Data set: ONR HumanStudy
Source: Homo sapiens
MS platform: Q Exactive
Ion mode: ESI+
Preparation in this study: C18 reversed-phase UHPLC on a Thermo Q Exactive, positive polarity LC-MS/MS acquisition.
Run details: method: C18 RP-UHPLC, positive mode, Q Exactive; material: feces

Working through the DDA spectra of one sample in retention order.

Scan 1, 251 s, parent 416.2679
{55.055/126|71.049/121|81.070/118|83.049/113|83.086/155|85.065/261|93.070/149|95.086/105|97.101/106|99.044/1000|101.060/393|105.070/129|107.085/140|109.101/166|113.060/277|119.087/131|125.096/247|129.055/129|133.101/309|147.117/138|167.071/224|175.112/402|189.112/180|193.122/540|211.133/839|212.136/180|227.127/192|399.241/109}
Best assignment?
Ion C21H38NO7+, likely [M+NH4]+ of C21H34O7; structure open. Confidence 0.97.
Peak formulas, by exact mass: 399.241 = C21H35O7+ (NH3 lost); 227.127 = C12H19O4+; 211.133 = C12H19O3+; 193.122 = C12H17O2+; 189.112 = C9H17O4+; 175.112 = C12H15O+; 167.071 = C9H11O3+; 147.117 = C11H15+; 133.101 = C10H13+; 129.055 = C6H9O3+; 119.087 = C9H11+; 113.060 = C6H9O2+; 109.101 = C8H13+; 107.085 = C8H11+; 105.070 = C8H9+; 101.060 = C5H9O2+; 99.044 = C5H7O2+; 97.101 = C7H13+; 95.086 = C7H11+; 93.070 = C7H9+; 85.065 = C5H9O+; 83.086 = C6H11+; 83.049 = C5H7O+; 81.070 = C6H9+; 71.049 = C4H7O+; 55.055 = C4H7+

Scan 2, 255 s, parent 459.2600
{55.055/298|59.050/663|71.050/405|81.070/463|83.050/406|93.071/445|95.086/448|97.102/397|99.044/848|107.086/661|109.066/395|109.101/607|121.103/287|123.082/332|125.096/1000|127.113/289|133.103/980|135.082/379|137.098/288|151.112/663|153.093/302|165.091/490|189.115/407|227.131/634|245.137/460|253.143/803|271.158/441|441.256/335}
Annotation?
The ion is C23H39O9+. This ion alone may not settle the call. Confidence 0.94.
Peak formulas, by exact mass: 253.143 = C14H21O4+; 245.137 = C12H21O5+; 165.091 = C10H13O2+; 151.112 = C10H15O+; 127.113 = C8H15O+; 123.082 = C8H11O+; 121.103 = C9H13+; 109.101 = C8H13+; 109.066 = C7H9O+; 107.086 = C8H11+; 99.044 = C5H7O2+; 97.102 = C7H13+; 95.086 = C7H11+; 93.071 = C7H9+; 83.050 = C5H7O+; 81.070 = C6H9+; 71.050 = C4H7O+; 59.050 = C3H7O+; 55.055 = C4H7+

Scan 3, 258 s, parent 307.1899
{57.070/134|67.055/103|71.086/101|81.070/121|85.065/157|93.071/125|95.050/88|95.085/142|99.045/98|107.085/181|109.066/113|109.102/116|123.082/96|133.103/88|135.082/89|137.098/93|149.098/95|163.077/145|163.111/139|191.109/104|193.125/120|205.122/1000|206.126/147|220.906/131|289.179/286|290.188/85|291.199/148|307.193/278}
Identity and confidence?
The ion is C18H27O4+. Confidence 1.00.
Peak formulas, by exact mass: 307.193 = C18H27O4+ precursor; 289.179 = C18H25O3+ (H2O lost); 205.122 = C13H17O2+; 163.111 = C11H15O+; 123.082 = C8H11O+; 109.102 = C8H13+; 109.066 = C7H9O+; 107.085 = C8H11+; 99.045 = C5H7O2+; 95.085 = C7H11+; 95.050 = C6H7O+; 93.071 = C7H9+; 85.065 = C5H9O+; 81.070 = C6H9+; 71.086 = C5H11+; 67.055 = C5H7+; 57.070 = C4H9+

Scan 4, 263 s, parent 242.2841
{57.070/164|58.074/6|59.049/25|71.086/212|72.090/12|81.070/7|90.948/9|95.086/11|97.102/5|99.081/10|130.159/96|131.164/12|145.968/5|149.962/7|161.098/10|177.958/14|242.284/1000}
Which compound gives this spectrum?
The ion is C16H36N+. Class: Organonitrogen compounds. Confidence 1.00.
Peak formulas, by exact mass: 242.284 = C16H36N+ precursor; 130.159 = C8H20N+; 71.086 = C5H11+; 57.070 = C4H9+

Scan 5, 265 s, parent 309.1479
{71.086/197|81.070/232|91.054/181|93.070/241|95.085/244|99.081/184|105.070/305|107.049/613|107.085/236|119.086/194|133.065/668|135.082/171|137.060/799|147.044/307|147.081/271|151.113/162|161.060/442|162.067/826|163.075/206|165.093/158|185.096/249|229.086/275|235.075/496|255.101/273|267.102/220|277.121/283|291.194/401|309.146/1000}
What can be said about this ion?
The ion is C20H21O3+. Confidence 0.98.
Peak formulas, by exact mass: 309.146 = C20H21O3+ precursor; 277.121 = C19H17O2+ (CH4O lost); 267.102 = C17H15O3+ (C3H6 lost); 255.101 = C16H15O3+ (C4H6 lost); 235.075 = C16H11O2+ (C4H10O lost); 229.086 = C14H13O3+ (C6H8 lost); 185.096 = C13H13O+; 163.075 = C10H11O2+; 161.060 = C10H9O2+; 151.113 = C10H15O+; 147.081 = C10H11O+; 147.044 = C9H7O2+; 137.060 = C8H9O2+; 135.082 = C9H11O+; 133.065 = C9H9O+; 119.086 = C9H11+; 107.085 = C8H11+; 107.049 = C7H7O+; 105.070 = C8H9+; 99.081 = C6H11O+; 95.085 = C7H11+; 93.070 = C7H9+; 91.054 = C7H7+; 81.070 = C6H9+; 71.086 = C5H11+

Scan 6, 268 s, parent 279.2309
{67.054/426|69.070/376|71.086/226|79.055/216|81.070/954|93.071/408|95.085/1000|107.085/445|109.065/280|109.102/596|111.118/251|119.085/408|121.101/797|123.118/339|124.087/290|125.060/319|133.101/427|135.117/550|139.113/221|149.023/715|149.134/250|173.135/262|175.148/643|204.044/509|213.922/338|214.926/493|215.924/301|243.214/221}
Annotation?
The ion is C18H31O2+. Confidence 1.00.
Peak formulas, by exact mass: 175.148 = C13H19+; 135.117 = C10H15+; 133.101 = C10H13+; 125.060 = C7H9O2+; 123.118 = C9H15+; 121.101 = C9H13+; 119.085 = C9H11+; 111.118 = C8H15+; 109.102 = C8H13+; 109.065 = C7H9O+; 107.085 = C8H11+; 95.085 = C7H11+; 93.071 = C7H9+; 81.070 = C6H9+; 79.055 = C6H7+; 71.086 = C5H11+; 69.070 = C5H9+; 67.054 = C5H7+

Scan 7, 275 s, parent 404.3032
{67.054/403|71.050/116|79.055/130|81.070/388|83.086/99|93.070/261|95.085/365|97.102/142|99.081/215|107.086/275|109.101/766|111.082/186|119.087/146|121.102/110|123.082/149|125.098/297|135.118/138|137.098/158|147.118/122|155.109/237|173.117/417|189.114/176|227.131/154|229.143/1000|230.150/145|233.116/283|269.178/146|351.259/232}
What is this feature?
The ion is C21H42NO6+. Confidence 0.99.
Peak formulas, by exact mass: 229.143 = C12H21O4+; 173.117 = C9H17O3+; 147.118 = C11H15+; 135.118 = C10H15+; 121.102 = C9H13+; 119.087 = C9H11+; 111.082 = C7H11O+; 109.101 = C8H13+; 107.086 = C8H11+; 99.081 = C6H11O+; 97.102 = C7H13+; 95.085 = C7H11+; 93.070 = C7H9+; 83.086 = C6H11+; 81.070 = C6H9+; 79.055 = C6H7+; 71.050 = C4H7O+; 67.054 = C5H7+

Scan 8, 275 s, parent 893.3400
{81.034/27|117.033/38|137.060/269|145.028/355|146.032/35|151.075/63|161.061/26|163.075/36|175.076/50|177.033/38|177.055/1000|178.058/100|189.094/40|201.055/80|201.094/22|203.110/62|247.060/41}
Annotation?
The ion is C50H53O15+. Confidence 0.94.
Peak formulas, by exact mass: 247.060 = C13H11O5+; 201.055 = C12H9O3+; 177.055 = C10H9O3+; 175.076 = C11H11O2+; 151.075 = C9H11O2+; 145.028 = C9H5O2+; 137.060 = C8H9O2+

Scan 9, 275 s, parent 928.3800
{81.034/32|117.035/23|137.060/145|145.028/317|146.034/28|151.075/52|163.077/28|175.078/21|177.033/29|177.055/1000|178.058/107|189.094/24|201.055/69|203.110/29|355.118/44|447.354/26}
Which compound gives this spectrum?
Ion C50H58NO16+, likely [M+NH4]+ of C50H54O16; structure open. Confidence 0.97.
Peak formulas, by exact mass: 355.118 = C20H19O6+; 201.055 = C12H9O3+; 177.055 = C10H9O3+; 151.075 = C9H11O2+; 145.028 = C9H5O2+; 137.060 = C8H9O2+

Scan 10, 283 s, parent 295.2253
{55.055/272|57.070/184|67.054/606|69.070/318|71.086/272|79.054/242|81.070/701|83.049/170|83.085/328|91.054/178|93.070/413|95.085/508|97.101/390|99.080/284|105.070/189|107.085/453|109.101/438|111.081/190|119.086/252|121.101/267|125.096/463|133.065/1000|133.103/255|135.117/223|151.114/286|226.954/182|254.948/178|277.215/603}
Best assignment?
The ion is C18H31O3+. Confidence 1.00.
Peak formulas, by exact mass: 277.215 = C18H29O2+ (H2O lost); 135.117 = C10H15+; 133.065 = C9H9O+; 121.101 = C9H13+; 119.086 = C9H11+; 111.081 = C7H11O+; 109.101 = C8H13+; 107.085 = C8H11+; 105.070 = C8H9+; 99.080 = C6H11O+; 97.101 = C7H13+; 95.085 = C7H11+; 93.070 = C7H9+; 91.054 = C7H7+; 83.085 = C6H11+; 83.049 = C5H7O+; 81.070 = C6H9+; 79.054 = C6H7+; 71.086 = C5H11+; 69.070 = C5H9+; 67.054 = C5H7+; 57.070 = C4H9+; 55.055 = C4H7+

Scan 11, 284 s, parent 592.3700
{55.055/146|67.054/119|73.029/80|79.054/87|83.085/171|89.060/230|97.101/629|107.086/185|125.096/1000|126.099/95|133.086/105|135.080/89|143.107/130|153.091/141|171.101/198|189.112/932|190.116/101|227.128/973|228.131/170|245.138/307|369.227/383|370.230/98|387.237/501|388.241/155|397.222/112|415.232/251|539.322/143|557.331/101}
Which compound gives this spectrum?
Ion C29H54NO11+, likely [M+NH4]+ of C29H50O11; structure open. Confidence 0.99.
Peak formulas, by exact mass: 557.331 = C29H49O10+ (H2O + NH3 lost); 539.322 = C29H47O9+ (2 H2O + NH3 lost); 415.232 = C21H35O8+; 387.237 = C20H35O7+; 369.227 = C20H33O6+; 245.138 = C12H21O5+; 227.128 = C12H19O4+; 189.112 = C9H17O4+; 171.101 = C9H15O3+; 153.091 = C9H13O2+; 143.107 = C8H15O2+; 135.080 = C9H11O+; 133.086 = C6H13O3+; 107.086 = C8H11+; 97.101 = C7H13+; 89.060 = C4H9O2+; 83.085 = C6H11+; 79.054 = C6H7+; 73.029 = C3H5O2+; 67.054 = C5H7+; 55.055 = C4H7+

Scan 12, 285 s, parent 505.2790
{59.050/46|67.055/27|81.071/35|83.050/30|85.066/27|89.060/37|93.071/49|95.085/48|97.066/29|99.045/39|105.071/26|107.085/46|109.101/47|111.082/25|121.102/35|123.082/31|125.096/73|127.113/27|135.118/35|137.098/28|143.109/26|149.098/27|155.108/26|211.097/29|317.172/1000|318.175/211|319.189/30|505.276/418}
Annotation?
Ion C26H42NaO8+, likely [M+Na]+ of C26H42O8; structure open. Confidence 0.94.
Peak formulas, by exact mass: 505.276 = C26H42NaO8+ precursor; 317.172 = C17H26NaO4+; 109.101 = C8H13+; 107.085 = C8H11+; 95.085 = C7H11+; 93.071 = C7H9+; 59.050 = C3H7O+

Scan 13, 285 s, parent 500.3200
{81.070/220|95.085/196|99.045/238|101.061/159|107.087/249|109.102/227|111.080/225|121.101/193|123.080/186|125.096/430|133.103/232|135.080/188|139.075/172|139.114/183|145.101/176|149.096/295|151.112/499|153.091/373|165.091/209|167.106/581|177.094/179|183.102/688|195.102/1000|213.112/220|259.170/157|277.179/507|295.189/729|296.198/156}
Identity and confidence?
Ion C26H46NO8+, likely [M+NH4]+ of C26H42O8; structure open. Confidence 0.95.
Peak formulas, by exact mass: 295.189 = C17H27O4+; 277.179 = C17H25O3+; 259.170 = C17H23O2+; 213.112 = C11H17O4+; 195.102 = C11H15O3+; 183.102 = C10H15O3+; 167.106 = C10H15O2+; 165.091 = C10H13O2+; 153.091 = C9H13O2+; 151.112 = C10H15O+; 149.096 = C10H13O+; 145.101 = C11H13+; 139.075 = C8H11O2+; 135.080 = C9H11O+; 123.080 = C8H11O+; 121.101 = C9H13+; 111.080 = C7H11O+; 109.102 = C8H13+; 107.087 = C8H11+; 101.061 = C5H9O2+; 99.045 = C5H7O2+; 95.085 = C7H11+; 81.070 = C6H9+

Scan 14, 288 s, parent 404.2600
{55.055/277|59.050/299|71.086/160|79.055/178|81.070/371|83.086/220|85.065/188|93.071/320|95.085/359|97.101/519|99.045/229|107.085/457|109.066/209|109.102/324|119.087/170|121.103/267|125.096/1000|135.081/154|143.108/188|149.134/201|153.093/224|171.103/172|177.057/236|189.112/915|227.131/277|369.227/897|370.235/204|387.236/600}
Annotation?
Ion C20H38NO7+, likely [M+NH4]+ of C20H34O7; structure open. Confidence 0.93.
Peak formulas, by exact mass: 387.236 = C20H35O7+ (NH3 lost); 369.227 = C20H33O6+ (H2O + NH3 lost); 189.112 = C9H17O4+; 171.103 = C9H15O3+; 135.081 = C9H11O+; 121.103 = C9H13+; 119.087 = C9H11+; 109.102 = C8H13+; 109.066 = C7H9O+; 107.085 = C8H11+; 99.045 = C5H7O2+; 97.101 = C7H13+; 95.085 = C7H11+; 93.071 = C7H9+; 85.065 = C5H9O+; 83.086 = C6H11+; 81.070 = C6H9+; 79.055 = C6H7+; 71.086 = C5H11+; 59.050 = C3H7O+; 55.055 = C4H7+

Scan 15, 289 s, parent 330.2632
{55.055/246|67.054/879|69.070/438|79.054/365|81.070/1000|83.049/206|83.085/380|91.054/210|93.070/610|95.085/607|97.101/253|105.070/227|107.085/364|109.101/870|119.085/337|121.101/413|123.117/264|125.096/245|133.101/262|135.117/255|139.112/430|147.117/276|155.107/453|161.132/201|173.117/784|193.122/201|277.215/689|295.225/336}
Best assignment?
Ion C18H36NO4+, likely [M+NH4]+ of C18H32O4; structure open. Confidence 0.99.
Peak formulas, by exact mass: 295.225 = C18H31O3+ (H2O + NH3 lost); 277.215 = C18H29O2+ (2 H2O + NH3 lost); 173.117 = C9H17O3+; 161.132 = C12H17+; 155.107 = C9H15O2+; 147.117 = C11H15+; 139.112 = C9H15O+; 135.117 = C10H15+; 133.101 = C10H13+; 123.117 = C9H15+; 121.101 = C9H13+; 119.085 = C9H11+; 109.101 = C8H13+; 107.085 = C8H11+; 105.070 = C8H9+; 97.101 = C7H13+; 95.085 = C7H11+; 93.070 = C7H9+; 91.054 = C7H7+; 83.085 = C6H11+; 83.049 = C5H7O+; 81.070 = C6H9+; 79.054 = C6H7+; 69.070 = C5H9+; 67.054 = C5H7+; 55.055 = C4H7+

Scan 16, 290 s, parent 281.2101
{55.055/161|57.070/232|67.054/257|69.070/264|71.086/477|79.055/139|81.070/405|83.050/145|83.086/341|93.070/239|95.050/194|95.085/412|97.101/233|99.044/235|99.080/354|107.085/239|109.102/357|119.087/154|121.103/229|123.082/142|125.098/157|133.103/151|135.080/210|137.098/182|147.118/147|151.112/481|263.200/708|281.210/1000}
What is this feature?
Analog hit: FA 18:3;O2 | [M+H-H2O]+ | delta -12.0000 | -C. (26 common, 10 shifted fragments) That gives C17H29O3+. The link is tentative.
Peak formulas, by exact mass: 281.210 = C17H29O3+ precursor; 263.200 = C17H27O2+ (H2O lost); 151.112 = C10H15O+; 137.098 = C9H13O+; 135.080 = C9H11O+; 123.082 = C8H11O+; 121.103 = C9H13+; 119.087 = C9H11+; 109.102 = C8H13+; 107.085 = C8H11+; 99.080 = C6H11O+; 97.101 = C7H13+; 95.085 = C7H11+; 95.050 = C6H7O+; 93.070 = C7H9+; 83.086 = C6H11+; 83.050 = C5H7O+; 81.070 = C6H9+; 79.055 = C6H7+; 71.086 = C5H11+; 69.070 = C5H9+; 67.054 = C5H7+; 57.070 = C4H9+; 55.055 = C4H7+

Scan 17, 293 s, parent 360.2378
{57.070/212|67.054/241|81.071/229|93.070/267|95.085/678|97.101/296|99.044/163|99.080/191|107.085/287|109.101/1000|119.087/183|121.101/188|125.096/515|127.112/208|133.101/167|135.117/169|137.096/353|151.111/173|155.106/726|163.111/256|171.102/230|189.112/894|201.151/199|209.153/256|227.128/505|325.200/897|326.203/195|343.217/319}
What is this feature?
Ion C18H34NO6+, likely [M+NH4]+ of C18H30O6; structure open. Confidence 0.94.
Peak formulas, by exact mass: 325.200 = C18H29O5+ (H2O + NH3 lost); 227.128 = C12H19O4+; 209.153 = C13H21O2+; 189.112 = C9H17O4+; 171.102 = C9H15O3+; 163.111 = C11H15O+; 155.106 = C9H15O2+; 151.111 = C10H15O+; 137.096 = C9H13O+; 135.117 = C10H15+; 133.101 = C10H13+; 127.112 = C8H15O+; 121.101 = C9H13+; 119.087 = C9H11+; 109.101 = C8H13+; 107.085 = C8H11+; 99.080 = C6H11O+; 99.044 = C5H7O2+; 97.101 = C7H13+; 95.085 = C7H11+; 93.070 = C7H9+; 81.071 = C6H9+; 67.054 = C5H7+; 57.070 = C4H9+

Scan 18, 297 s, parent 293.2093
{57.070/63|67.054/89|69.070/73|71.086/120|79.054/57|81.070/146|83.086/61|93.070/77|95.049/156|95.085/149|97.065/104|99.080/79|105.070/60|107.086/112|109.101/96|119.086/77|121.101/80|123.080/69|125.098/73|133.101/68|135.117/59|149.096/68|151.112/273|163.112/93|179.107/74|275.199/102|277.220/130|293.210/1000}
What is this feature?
The ion is C18H29O3+. Confidence 1.00.
Peak formulas, by exact mass: 293.210 = C18H29O3+ precursor; 275.199 = C18H27O2+ (H2O lost); 179.107 = C11H15O2+; 163.112 = C11H15O+; 151.112 = C10H15O+; 149.096 = C10H13O+; 135.117 = C10H15+; 133.101 = C10H13+; 123.080 = C8H11O+; 121.101 = C9H13+; 119.086 = C9H11+; 109.101 = C8H13+; 107.086 = C8H11+; 105.070 = C8H9+; 99.080 = C6H11O+; 97.065 = C6H9O+; 95.085 = C7H11+; 95.049 = C6H7O+; 93.070 = C7H9+; 83.086 = C6H11+; 81.070 = C6H9+; 79.054 = C6H7+; 71.086 = C5H11+; 69.070 = C5H9+; 67.054 = C5H7+; 57.070 = C4H9+

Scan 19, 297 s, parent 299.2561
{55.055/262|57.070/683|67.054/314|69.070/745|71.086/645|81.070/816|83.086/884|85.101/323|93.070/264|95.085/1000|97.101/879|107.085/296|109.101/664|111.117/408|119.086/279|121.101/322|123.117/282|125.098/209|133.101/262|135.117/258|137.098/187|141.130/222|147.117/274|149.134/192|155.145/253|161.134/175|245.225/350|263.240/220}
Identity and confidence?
The ion is C18H35O3+. Class: Fatty Acyls. Confidence 1.00.
Peak formulas, by exact mass: 245.225 = C18H29+ (3 H2O lost); 147.117 = C11H15+; 135.117 = C10H15+; 133.101 = C10H13+; 123.117 = C9H15+; 121.101 = C9H13+; 119.086 = C9H11+; 111.117 = C8H15+; 109.101 = C8H13+; 107.085 = C8H11+; 97.101 = C7H13+; 95.085 = C7H11+; 93.070 = C7H9+; 85.101 = C6H13+; 83.086 = C6H11+; 81.070 = C6H9+; 71.086 = C5H11+; 69.070 = C5H9+; 67.054 = C5H7+; 57.070 = C4H9+; 55.055 = C4H7+

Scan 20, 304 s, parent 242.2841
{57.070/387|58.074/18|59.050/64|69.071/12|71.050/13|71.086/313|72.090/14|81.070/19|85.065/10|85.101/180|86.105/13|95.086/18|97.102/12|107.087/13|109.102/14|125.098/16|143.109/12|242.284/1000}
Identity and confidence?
The ion is C16H36N+. Confidence 1.00.
Peak formulas, by exact mass: 242.284 = C16H36N+ precursor; 85.101 = C6H13+; 71.086 = C5H11+; 57.070 = C4H9+

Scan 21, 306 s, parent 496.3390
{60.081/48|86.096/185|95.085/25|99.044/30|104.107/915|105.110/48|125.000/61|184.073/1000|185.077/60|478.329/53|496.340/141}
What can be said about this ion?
lysophosphatidylcholine; LPC 16:0; C24H50NO7P; [M+H]+.
Peak formulas, by exact mass: 496.340 = C24H51NO7P+ precursor; 478.329 = C24H49NO6P+ (H2O lost); 184.073 = C5H15NO4P+; 125.000 = C2H6O4P+; 104.107 = C5H14NO+; 86.096 = C5H12N+; 60.081 = C3H10N+

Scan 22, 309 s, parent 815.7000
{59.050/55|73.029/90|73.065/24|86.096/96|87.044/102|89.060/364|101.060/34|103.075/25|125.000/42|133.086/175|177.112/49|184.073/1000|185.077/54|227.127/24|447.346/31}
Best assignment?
[M+H]+ of SM 42:1;O2, C47H95N2O6P (rule-based lipid annotation).
Peak formulas, by exact mass: 184.073 = C5H15NO4P+; 125.000 = C2H6O4P+; 87.044 = C4H7O2+; 86.096 = C5H12N+; 73.029 = C3H5O2+; 59.050 = C3H7O+
